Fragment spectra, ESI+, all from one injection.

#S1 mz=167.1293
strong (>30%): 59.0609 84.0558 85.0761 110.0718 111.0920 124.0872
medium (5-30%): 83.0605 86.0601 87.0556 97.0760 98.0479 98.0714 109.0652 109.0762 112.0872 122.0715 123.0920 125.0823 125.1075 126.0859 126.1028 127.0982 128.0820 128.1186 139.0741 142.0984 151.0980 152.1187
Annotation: Composition C8H15N4+; not identified further. Confidence 0.91. Eluted at 579 s.
Peaks: 59.0609 = C2H7N2+; 83.0605 = C4H7N2+ loss of C4H8N2; 84.0558 = C3H6N3+ loss of C5H9N; 85.0761 = C4H9N2+ loss of C4H6N2; 97.0760 = C5H9N2+ loss of C3H6N2; 98.0714 = C4H8N3+ loss of C4H7N; 109.0762 = C6H9N2+ loss of C2H6N2; 110.0718 = C5H8N3+ loss of C3H7N; 111.0920 = C6H11N2+ loss of C2H4N2; 112.0872 = C5H10N3+ loss of C3H5N; 122.0715 = C6H8N3+ loss of C2H7N; 124.0872 = C6H10N3+ loss of C2H5N; 125.0823 = C5H9N4+ loss of C3H6; 125.1075 = C7H13N2+ loss of CH2N2; 126.1028 = C6H12N3+ loss of C2H3N; 127.0982 = C5H11N4+ loss of C3H4; 128.1186 = C6H14N3+ loss of C2HN; 151.0980 = C7H11N4+ loss of CH4

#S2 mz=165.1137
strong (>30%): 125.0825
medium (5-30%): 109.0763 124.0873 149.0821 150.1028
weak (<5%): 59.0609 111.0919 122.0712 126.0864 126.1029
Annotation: Composition C8H13N4+; not identified further. Confidence 0.95. Eluted at 586 s.
Peaks: 59.0609 = C2H7N2+; 109.0763 = C6H9N2+ loss of C2H4N2; 124.0873 = C6H10N3+ loss of C2H3N; 125.0825 = C5H9N4+ loss of C3H4; 149.0821 = C7H9N4+ loss of CH4

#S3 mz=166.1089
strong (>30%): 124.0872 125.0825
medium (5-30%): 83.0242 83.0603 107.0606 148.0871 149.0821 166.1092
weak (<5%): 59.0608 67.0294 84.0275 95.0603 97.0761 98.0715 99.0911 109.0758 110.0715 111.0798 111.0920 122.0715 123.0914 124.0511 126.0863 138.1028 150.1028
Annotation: Composition C7H12N5+; not identified further. Confidence 1.00. Eluted at 583 s.
Peaks: 83.0603 = C4H7N2+ loss of C3H5N3; 107.0606 = C6H7N2+ loss of CH5N3; 109.0758 = C6H9N2+ loss of CH3N3; 122.0715 = C6H8N3+ loss of CH4N2; 124.0872 = C6H10N3+ loss of CH2N2; 125.0825 = C5H9N4+ loss of C2H3N; 149.0821 = C7H9N4+ loss of NH3; 166.1092 = C7H12N5+ (precursor)

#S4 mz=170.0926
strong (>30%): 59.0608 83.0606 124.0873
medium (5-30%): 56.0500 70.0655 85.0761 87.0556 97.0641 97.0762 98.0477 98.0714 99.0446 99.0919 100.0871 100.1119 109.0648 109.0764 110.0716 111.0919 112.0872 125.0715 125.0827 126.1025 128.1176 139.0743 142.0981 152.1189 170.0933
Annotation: C7H12N3O2+; most likely C7H11N3O2 as [M+H]+. No structure assigned. Confidence 0.77. Eluted at 571 s.
Peaks: 56.0500 = C3H6N+; 59.0608 = C2H7N2+; 70.0655 = C4H8N+; 83.0606 = C4H7N2+ loss of C3H5NO2; 85.0761 = C4H9N2+ loss of C3H3NO2; 87.0556 = C3H7N2O+ loss of C4H5NO; 97.0641 = C6H9O+ loss of CH3N3O; 97.0762 = C5H9N2+ loss of C2H3NO2; 98.0714 = C4H8N3+ loss of C3H4O2; 99.0446 = C5H7O2+ loss of C2H5N3; 99.0919 = C5H11N2+ loss of C2HNO2; 100.0871 = C4H10N3+ loss of C3H2O2; 109.0764 = C6H9N2+ loss of CH3NO2; 110.0716 = C5H8N3+ loss of C2H4O2; 111.0919 = C6H11N2+ loss of CHNO2; 112.0872 = C5H10N3+ loss of C2H2O2; 124.0873 = C6H10N3+ loss of CH2O2; 125.0715 = C6H9N2O+ loss of CH3NO; 126.1025 = C6H12N3+ loss of CO2; 139.0743 = C6H9N3O+•; 142.0981 = C6H12N3O+ loss of CO; 170.0933 = C7H12N3O2+ (precursor)

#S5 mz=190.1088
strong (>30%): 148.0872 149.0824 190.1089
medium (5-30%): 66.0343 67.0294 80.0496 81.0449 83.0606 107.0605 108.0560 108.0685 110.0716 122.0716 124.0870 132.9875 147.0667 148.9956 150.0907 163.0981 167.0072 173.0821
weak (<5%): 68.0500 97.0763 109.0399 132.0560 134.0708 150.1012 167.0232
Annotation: Composition C9H12N5+; not identified further. Confidence 0.99. Eluted at 579 s.
Peaks: 66.0343 = C4H4N+; 67.0294 = C3H3N2+; 80.0496 = C5H6N+; 81.0449 = C4H5N2+; 83.0606 = C4H7N2+; 107.0605 = C6H7N2+ loss of C3H5N3; 108.0560 = C5H6N3+ loss of C4H6N2; 110.0716 = C5H8N3+ loss of C4H4N2; 122.0716 = C6H8N3+ loss of C3H4N2; 124.0870 = C6H10N3+ loss of C3H2N2; 132.0560 = C7H6N3+ loss of C2H6N2; 147.0667 = C7H7N4+ loss of C2H5N; 148.0872 = C8H10N3+ loss of CH2N2; 149.0824 = C7H9N4+ loss of C2H3N; 150.0907 = C7H10N4+•; 163.0981 = C8H11N4+ loss of HCN; 173.0821 = C9H9N4+ loss of NH3; 190.1089 = C9H12N5+ (precursor)

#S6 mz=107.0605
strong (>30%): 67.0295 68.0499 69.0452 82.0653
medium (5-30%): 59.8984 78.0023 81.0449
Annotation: Composition C6H7N2+; not identified further. Confidence 0.98. Eluted at 599 s.
Peaks: 67.0295 = C3H3N2+ loss of C3H4; 68.0499 = C4H6N+ loss of C2HN; 69.0452 = C3H5N2+ loss of C3H2; 81.0449 = C4H5N2+ loss of C2H2

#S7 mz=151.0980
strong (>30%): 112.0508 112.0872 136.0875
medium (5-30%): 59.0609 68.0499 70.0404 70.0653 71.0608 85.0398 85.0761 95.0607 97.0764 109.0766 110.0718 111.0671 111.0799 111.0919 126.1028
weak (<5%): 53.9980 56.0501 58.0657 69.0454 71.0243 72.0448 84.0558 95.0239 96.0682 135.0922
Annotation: Composition C7H11N4+; not identified further. Confidence 0.98. Eluted at 588 s.
Peaks: 59.0609 = C2H7N2+ loss of C5H4N2; 68.0499 = C4H6N+ loss of C3H5N3; 70.0653 = C4H8N+ loss of C3H3N3; 71.0608 = C3H7N2+ loss of C4H4N2; 85.0761 = C4H9N2+ loss of C3H2N2; 95.0607 = C5H7N2+ loss of C2H4N2; 97.0764 = C5H9N2+ loss of C2H2N2; 109.0766 = C6H9N2+ loss of CH2N2; 110.0718 = C5H8N3+ loss of C2H3N; 111.0671 = C4H7N4+ loss of C3H4; 111.0919 = C6H11N2+ loss of CN2; 112.0872 = C5H10N3+ loss of C2HN

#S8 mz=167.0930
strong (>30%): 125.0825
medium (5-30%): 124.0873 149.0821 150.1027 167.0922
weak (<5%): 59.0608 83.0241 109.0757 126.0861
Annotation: Composition C7H11N4O+; not identified further. Class: Organonitrogen compounds. Confidence 0.98. Eluted at 585 s.
Peaks: 124.0873 = C6H10N3+ loss of HNCO; 125.0825 = C5H9N4+ loss of C2H2O; 149.0821 = C7H9N4+ loss of H2O; 167.0922 = C7H11N4O+ (precursor)

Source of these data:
Sample origin: Homo sapiens
Acquired on: Q Exactive
Study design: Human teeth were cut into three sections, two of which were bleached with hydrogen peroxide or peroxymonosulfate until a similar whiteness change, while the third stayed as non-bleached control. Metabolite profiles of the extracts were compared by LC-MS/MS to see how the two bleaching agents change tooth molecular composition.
Material: tooth crown (enamel and dentin)
Method: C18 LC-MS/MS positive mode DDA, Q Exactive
Treatment: peroxymonosulfate bleaching
Title: phase 3 300 human teeth samples
Tags: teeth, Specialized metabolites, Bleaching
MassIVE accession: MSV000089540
